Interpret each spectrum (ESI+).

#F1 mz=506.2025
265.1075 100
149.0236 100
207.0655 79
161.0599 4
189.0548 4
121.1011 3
Ion C25H32NO10+, likely [M+NH4]+ of C25H28O10; structure open. Class: Carboxylic acids and derivatives. Retention time: 8.4 min.
Assigned peaks: 265.1075 C14H17O5+ | 207.0655 C11H11O4+ | 149.0236 C8H5O3+
Chance of each structure for C25H28O10 [M+NH4]+: CC(O)COC(=O)c1ccc(C(=O)OCC(C)OC(=O)c2ccc(C(=O)OCC(C)O)cc2)cc1, p=0.06 | CC(O)COC(=O)c1ccccc1C(=O)OCC(C)OC(=O)c1ccccc1C(=O)OCC(C)O (in silico), p=0.04 | none of these, p=0.90

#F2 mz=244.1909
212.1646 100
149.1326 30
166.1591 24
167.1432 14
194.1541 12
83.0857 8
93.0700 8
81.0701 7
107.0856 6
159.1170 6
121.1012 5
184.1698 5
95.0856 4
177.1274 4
Ion C13H26NO3+, likely [M+H]+ of C13H25NO3; structure open. Retention time: 8.4 min.
Assigned peaks: 212.1646 C12H22NO2+ (loss of CH4O) | 194.1541 C12H20NO+ (loss of CH6O2) | 184.1698 C11H22NO+ (loss of C2H4O2) | 177.1274 C12H17O+ (loss of CH9NO2) | 167.1432 C11H19O+ (loss of C2H7NO2) | 166.1591 C11H20N+ (loss of C2H6O3) | 159.1170 C12H15+ (loss of CH11NO3) | 149.1326 C11H17+ (loss of C2H9NO3) | 121.1012 C9H13+ | 107.0856 C8H11+ | 95.0856 C7H11+ | 93.0700 C7H9+ | 83.0857 C6H11+ | 81.0701 C6H9+

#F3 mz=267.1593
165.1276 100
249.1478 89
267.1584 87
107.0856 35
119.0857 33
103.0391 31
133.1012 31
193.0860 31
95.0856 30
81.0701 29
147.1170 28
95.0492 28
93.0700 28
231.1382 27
The ion is C15H23O4+. Retention time: 8.5 min.
Assigned peaks: 267.1584 precursor | 249.1478 C15H21O3+ (loss of H2O) | 231.1382 C15H19O2+ (loss of 2 H2O) | 193.0860 C11H13O3+ (loss of C4H10O) | 165.1276 C11H17O+ | 147.1170 C11H15+ | 133.1012 C10H13+ | 119.0857 C9H11+ | 107.0856 C8H11+ | 103.0391 C4H7O3+ | 95.0856 C7H11+ | 95.0492 C6H7O+ | 93.0700 C7H9+ | 81.0701 C6H9+

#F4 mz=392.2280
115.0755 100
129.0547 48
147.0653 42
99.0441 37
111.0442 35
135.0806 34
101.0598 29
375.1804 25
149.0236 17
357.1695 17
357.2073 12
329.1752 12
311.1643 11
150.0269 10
Ion C18H34NO8+, likely [M+NH4]+ of C18H30O8; structure open. Class: Carboxylic acids and derivatives. Retention time: 8.2 min.
Assigned peaks: 149.0236 C8H5O3+ | 147.0653 C6H11O4+ | 135.0806 C9H11O+ | 129.0547 C6H9O3+ | 115.0755 C6H11O2+ | 111.0442 C6H7O2+ | 101.0598 C5H9O2+ | 99.0441 C5H7O2+
Chance of each structure for C18H30O8 [M+NH4]+: 6-[6-(5-carboxypentoxy)-6-oxohexanoyl]oxyhexanoic acid, O=C(O)CCCCCOC(=O)CCCCC(=O)OCCCCCC(=O)O, p=0.06 | bis(6-hydroxyhexanoyl) hexanedioate, O=C(CCCCCO)OC(=O)CCCCC(=O)OC(=O)CCCCCO, p=0.05 | none of these, p=0.89

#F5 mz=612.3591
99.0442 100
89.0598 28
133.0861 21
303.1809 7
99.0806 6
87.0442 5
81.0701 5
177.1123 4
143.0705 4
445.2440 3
Ion C28H54NO13+, likely [M+NH4]+ of C28H50O13; structure open. Class: Carboxylic acids and derivatives. Retention time: 8.4 min.
Assigned peaks: 303.1809 C15H27O6+ | 133.0861 C6H13O3+ | 99.0806 C6H11O+ | 99.0442 C5H7O2+ | 89.0598 C4H9O2+ | 87.0442 C4H7O2+ | 81.0701 C6H9+

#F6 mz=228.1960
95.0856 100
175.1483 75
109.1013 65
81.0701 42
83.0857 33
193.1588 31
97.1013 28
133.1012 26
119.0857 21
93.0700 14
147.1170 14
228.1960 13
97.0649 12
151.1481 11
The ion is C13H26NO2+. Class: Fatty Acyls. Retention time: 8.3 min.
Assigned peaks: 228.1960 precursor | 193.1588 C13H21O+ (loss of H2O + NH3) | 175.1483 C13H19+ (loss of 2 H2O + NH3) | 151.1481 C11H19+ (loss of C2H7NO2) | 147.1170 C11H15+ (loss of C2H11NO2) | 133.1012 C10H13+ (loss of C3H13NO2) | 119.0857 C9H11+ | 109.1013 C8H13+ | 97.1013 C7H13+ | 97.0649 C6H9O+ | 95.0856 C7H11+ | 93.0700 C7H9+ | 83.0857 C6H11+ | 81.0701 C6H9+

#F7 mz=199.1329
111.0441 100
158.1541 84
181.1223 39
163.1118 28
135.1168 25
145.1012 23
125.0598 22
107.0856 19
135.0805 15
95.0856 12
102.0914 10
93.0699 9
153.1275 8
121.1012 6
The ion is C11H19O3+. May be an in-source fragment. Retention time: 8.3 min.
Assigned peaks: 181.1223 C11H17O2+ (loss of H2O) | 163.1118 C11H15O+ (loss of 2 H2O) | 153.1275 C10H17O+ (loss of CH2O2) | 145.1012 C11H13+ (loss of 3 H2O) | 135.1168 C10H15+ (loss of CH2O2 + H2O) | 135.0805 C9H11O+ (loss of C2H8O2) | 125.0598 C7H9O2+ (loss of C4H10O) | 121.1012 C9H13+ (loss of C2H6O3) | 111.0441 C6H7O2+ (loss of C5H12O) | 107.0856 C8H11+ (loss of C3H8O3) | 95.0856 C7H11+ | 93.0699 C7H9+

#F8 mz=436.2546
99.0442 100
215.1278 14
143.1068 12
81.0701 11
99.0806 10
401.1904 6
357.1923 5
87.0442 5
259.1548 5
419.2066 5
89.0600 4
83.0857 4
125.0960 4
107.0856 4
Ion C20H38NO9+, likely [M+NH4]+ of C20H34O9; structure open. Retention time: 8.3 min.
Assigned peaks: 259.1548 C13H23O5+ | 215.1278 C11H19O4+ | 143.1068 C8H15O2+ | 99.0806 C6H11O+ | 99.0442 C5H7O2+ | 89.0600 C4H9O2+ | 87.0442 C4H7O2+ | 81.0701 C6H9+

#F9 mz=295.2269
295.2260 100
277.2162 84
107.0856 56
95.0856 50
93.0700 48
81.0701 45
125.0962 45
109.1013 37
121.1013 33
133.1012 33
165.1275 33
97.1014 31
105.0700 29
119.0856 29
The ion is C18H31O3+. Retention time: 8.3 min.
Assigned peaks: 295.2260 precursor | 277.2162 C18H29O2+ (loss of H2O) | 165.1275 C11H17O+ | 133.1012 C10H13+ | 125.0962 C8H13O+ | 121.1013 C9H13+ | 119.0856 C9H11+ | 109.1013 C8H13+ | 107.0856 C8H11+ | 105.0700 C8H9+ | 97.1014 C7H13+ | 95.0856 C7H11+ | 93.0700 C7H9+ | 81.0701 C6H9+

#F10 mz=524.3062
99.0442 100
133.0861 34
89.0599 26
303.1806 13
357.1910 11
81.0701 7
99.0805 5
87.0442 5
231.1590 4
Ion C24H46NO11+, likely [M+NH4]+ of C24H42O11; structure open. Class: Organooxygen compounds. Retention time: 8.4 min.
Assigned peaks: 303.1806 C15H27O6+ | 231.1590 C12H23O4+ | 133.0861 C6H13O3+ | 99.0805 C6H11O+ | 99.0442 C5H7O2+ | 89.0599 C4H9O2+ | 87.0442 C4H7O2+ | 81.0701 C6H9+

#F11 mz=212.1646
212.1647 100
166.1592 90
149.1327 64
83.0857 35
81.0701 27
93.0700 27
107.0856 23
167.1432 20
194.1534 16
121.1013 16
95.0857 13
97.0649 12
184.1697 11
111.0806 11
The ion is C12H22NO2+. Retention time: 8.4 min.
Assigned peaks: 212.1647 precursor | 194.1534 C12H20NO+ (loss of H2O) | 184.1697 C11H22NO+ (loss of CO) | 167.1432 C11H19O+ (loss of CH3NO) | 166.1592 C11H20N+ (loss of CH2O2) | 149.1327 C11H17+ (loss of CH5NO2) | 121.1013 C9H13+ (loss of C3H9NO2) | 111.0806 C7H11O+ | 107.0856 C8H11+ | 97.0649 C6H9O+ | 95.0857 C7H11+ | 93.0700 C7H9+ | 83.0857 C6H11+ | 81.0701 C6H9+

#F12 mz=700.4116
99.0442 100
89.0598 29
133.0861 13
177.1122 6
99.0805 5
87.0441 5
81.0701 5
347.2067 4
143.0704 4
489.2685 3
Ion C32H62NO15+, likely [M+NH4]+ of C32H58O15; structure open. Class: Carboxylic acids and derivatives. Retention time: 8.4 min.
Assigned peaks: 347.2067 C17H31O7+ | 177.1122 C8H17O4+ | 143.0704 C7H11O3+ | 133.0861 C6H13O3+ | 99.0805 C6H11O+ | 99.0442 C5H7O2+ | 89.0598 C4H9O2+ | 87.0441 C4H7O2+ | 81.0701 C6H9+

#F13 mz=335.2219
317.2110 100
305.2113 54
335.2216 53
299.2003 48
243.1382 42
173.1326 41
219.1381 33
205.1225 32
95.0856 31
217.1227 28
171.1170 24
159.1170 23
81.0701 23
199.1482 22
Ion C20H31O4+, likely [M+H]+ of C20H30O4; structure open. Retention time: 8.2 min.
Assigned peaks: 335.2216 precursor | 317.2110 C20H29O3+ (loss of H2O) | 305.2113 C19H29O3+ (loss of CH2O) | 299.2003 C20H27O2+ (loss of 2 H2O) | 219.1381 C14H19O2+ | 217.1227 C14H17O2+ | 205.1225 C13H17O2+ | 199.1482 C15H19+ | 173.1326 C13H17+ | 171.1170 C13H15+ | 159.1170 C12H15+ | 95.0856 C7H11+ | 81.0701 C6H9+

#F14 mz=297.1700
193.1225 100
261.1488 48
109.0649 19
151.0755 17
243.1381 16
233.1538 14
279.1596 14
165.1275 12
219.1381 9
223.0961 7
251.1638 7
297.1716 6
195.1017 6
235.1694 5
The ion is C16H25O5+. Retention time: 8.3 min.
Assigned peaks: 297.1716 precursor | 279.1596 C16H23O4+ (loss of H2O) | 261.1488 C16H21O3+ (loss of 2 H2O) | 251.1638 C15H23O3+ (loss of CH2O2) | 243.1381 C16H19O2+ (loss of 3 H2O) | 235.1694 C15H23O2+ (loss of CH2O3) | 233.1538 C15H21O2+ (loss of CH2O2 + H2O) | 223.0961 C12H15O4+ (loss of C4H10O) | 219.1381 C14H19O2+ (loss of C2H6O3) | 195.1017 C11H15O3+ | 193.1225 C12H17O2+ | 165.1275 C11H17O+ | 151.0755 C9H11O2+ | 109.0649 C7H9O+

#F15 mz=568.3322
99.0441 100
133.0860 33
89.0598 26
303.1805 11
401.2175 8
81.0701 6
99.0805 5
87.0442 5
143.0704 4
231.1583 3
Ion C26H50NO12+, likely [M+NH4]+ of C26H46O12; structure open. Retention time: 8.4 min.
Assigned peaks: 303.1805 C15H27O6+ | 143.0704 C7H11O3+ | 133.0860 C6H13O3+ | 99.0805 C6H11O+ | 99.0441 C5H7O2+ | 89.0598 C4H9O2+ | 87.0442 C4H7O2+ | 81.0701 C6H9+

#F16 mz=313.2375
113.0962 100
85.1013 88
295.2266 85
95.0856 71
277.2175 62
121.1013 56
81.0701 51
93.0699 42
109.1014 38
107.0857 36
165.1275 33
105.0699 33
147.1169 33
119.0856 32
The ion is C18H33O4+. Retention time: 8.4 min.
Assigned peaks: 295.2266 C18H31O3+ (loss of H2O) | 165.1275 C11H17O+ | 147.1169 C11H15+ | 121.1013 C9H13+ | 119.0856 C9H11+ | 113.0962 C7H13O+ | 109.1014 C8H13+ | 107.0857 C8H11+ | 105.0699 C8H9+ | 95.0856 C7H11+ | 93.0699 C7H9+ | 85.1013 C6H13+ | 81.0701 C6H9+

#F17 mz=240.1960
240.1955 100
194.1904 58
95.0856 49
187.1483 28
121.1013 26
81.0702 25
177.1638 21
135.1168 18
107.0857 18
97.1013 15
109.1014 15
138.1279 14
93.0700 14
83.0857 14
The ion is C14H26NO2+. Retention time: 8.2 min.
Assigned peaks: 240.1955 precursor | 194.1904 C13H24N+ (loss of CH2O2) | 187.1483 C14H19+ (loss of 2 H2O + NH3) | 177.1638 C13H21+ (loss of CH5NO2) | 138.1279 C9H16N+ | 135.1168 C10H15+ | 121.1013 C9H13+ | 109.1014 C8H13+ | 107.0857 C8H11+ | 97.1013 C7H13+ | 95.0856 C7H11+ | 93.0700 C7H9+ | 83.0857 C6H11+ | 81.0702 C6H9+
Chance of each structure: 14-amino-14-oxotetradecanoic acid, NC(=O)CCCCCCCCCCCCC(=O)O as [M+H-H2O]+ (in silico), p=0.11 | azacyclopentadecane-2,15-dione, O=C1CCCCCCCCCCCCC(=O)N1 as [M+H]+, p=0.09 | 13-cyanotridecanoic acid, N#CCCCCCCCCCCCCC(=O)O as [M+H]+, p=0.05 | none of these, p=0.75

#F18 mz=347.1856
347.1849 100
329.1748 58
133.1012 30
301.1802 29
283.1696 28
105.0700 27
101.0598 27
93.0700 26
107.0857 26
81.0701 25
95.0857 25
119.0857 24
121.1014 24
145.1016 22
The ion is C20H27O5+. Retention time: 8.4 min.
Assigned peaks: 347.1849 precursor | 329.1748 C20H25O4+ (loss of H2O) | 301.1802 C19H25O3+ (loss of CH2O2) | 283.1696 C19H23O2+ (loss of CH2O2 + H2O) | 145.1016 C11H13+ | 133.1012 C10H13+ | 121.1014 C9H13+ | 119.0857 C9H11+ | 107.0857 C8H11+ | 105.0700 C8H9+ | 101.0598 C5H9O2+ | 95.0857 C7H11+ | 93.0700 C7H9+ | 81.0701 C6H9+

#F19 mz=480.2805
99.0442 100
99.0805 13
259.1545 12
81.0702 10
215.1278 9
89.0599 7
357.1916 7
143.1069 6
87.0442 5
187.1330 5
Ion C22H42NO10+, likely [M+NH4]+ of C22H38O10; structure open. Retention time: 8.3 min.
Assigned peaks: 259.1545 C13H23O5+ | 215.1278 C11H19O4+ | 187.1330 C10H19O3+ | 143.1069 C8H15O2+ | 99.0805 C6H11O+ | 99.0442 C5H7O2+ | 89.0599 C4H9O2+ | 87.0442 C4H7O2+ | 81.0702 C6H9+

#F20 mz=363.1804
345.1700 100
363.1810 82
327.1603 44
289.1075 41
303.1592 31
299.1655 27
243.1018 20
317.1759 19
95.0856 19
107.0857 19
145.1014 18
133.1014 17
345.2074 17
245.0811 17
Ion C20H27O6+, likely [M+H]+ of C20H26O6; structure open. Retention time: 8.2 min.
Assigned peaks: 363.1810 precursor | 345.1700 C20H25O5+ (loss of H2O) | 327.1603 C20H23O4+ (loss of 2 H2O) | 317.1759 C19H25O4+ (loss of CH2O2) | 303.1592 C18H23O4+ (loss of C2H4O2) | 289.1075 C16H17O5+ (loss of C4H10O) | 245.0811 C14H13O4+ | 243.1018 C15H15O3+ | 145.1014 C11H13+ | 133.1014 C10H13+ | 107.0857 C8H11+ | 95.0856 C7H11+
Chance of each structure for C20H26O6 [M+H]+: Nodosin, C=C1C(=O)C23CC1CC(O)C2C12COC(O)C1C(C)(C)CCC2OC3=O, p=0.20 | phomactin T, CC1CC(=O)C2=C3C(=O)OC(C)(CCC31C)C(O)CCC1(C)OC1C2=O, p=0.04 | CC1COC2CC34C5CC(C(C)(C)C)C36CC(=O)OC6OC4(C(=O)O5)C12, p=0.03 | none of these, p=0.73

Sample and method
Source given for the study: environmental samples
MS platform: Q Exactive
Study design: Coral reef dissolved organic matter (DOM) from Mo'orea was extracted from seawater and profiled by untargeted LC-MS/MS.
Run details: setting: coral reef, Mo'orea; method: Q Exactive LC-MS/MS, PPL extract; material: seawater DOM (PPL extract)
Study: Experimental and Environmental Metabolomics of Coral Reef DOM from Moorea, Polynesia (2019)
